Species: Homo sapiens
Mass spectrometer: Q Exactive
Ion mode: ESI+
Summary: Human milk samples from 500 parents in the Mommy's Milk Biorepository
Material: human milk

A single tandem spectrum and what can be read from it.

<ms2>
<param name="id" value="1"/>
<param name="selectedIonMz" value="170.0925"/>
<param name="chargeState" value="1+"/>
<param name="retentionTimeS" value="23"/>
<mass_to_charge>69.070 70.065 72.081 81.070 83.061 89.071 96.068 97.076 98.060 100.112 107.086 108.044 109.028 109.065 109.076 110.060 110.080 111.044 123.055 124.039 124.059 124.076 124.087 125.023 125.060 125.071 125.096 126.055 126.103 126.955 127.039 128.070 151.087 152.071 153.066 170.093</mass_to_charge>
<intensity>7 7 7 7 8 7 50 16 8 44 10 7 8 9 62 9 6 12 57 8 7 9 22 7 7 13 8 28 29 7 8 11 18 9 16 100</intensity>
<ann>"C5H9+" "C4H8N+" "C4H10N+ (C3H2N2O2 lost)" "C6H9+ (CH3N3O2 lost)" "C4H7N2+ (C3H5NO2 lost)" "C3H9N2O+ (C4H3NO lost)" "" "C5H9N2+ (C2H3NO2 lost)" "C5H8NO+ (C2H4N2O lost)" "" "" "C6H6NO+ (CH6N2O lost)" "C6H5O2+ (CH7N3 lost)" "" "C6H9N2+ (CH3NO2 lost)" "C6H8NO+ (CH4N2O lost)" "" "C6H7O2+ (CH5N3 lost)" "C6H7N2O+ (CH5NO lost)" "C6H6NO2+ (CH6N2 lost)" "" "" "C6H10N3+ (CH2O2 lost)" "" "" "C6H9N2O+ (CH3NO lost)" "" "C6H8NO2+ (CH4N2 lost)" "C6H12N3+ (CO2 lost)" "" "" "C6H10NO2+ (CH2N2 lost)" "" "" "C7H9N2O2+ (NH3 lost)" "precursor"</ann>
</ms2>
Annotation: C7H12N3O2+; most likely C7H11N3O2 as [M+H]+. No structure assigned.
Ranked candidates for C7H11N3O2 [M+H]+: 21% 3-methylhistidine, Cn1cncc1CC(N)C(=O)O | 7% 1-Methyl-L-histidine, Cn1cnc(CC(N)C(=O)O)c1 | 72% other
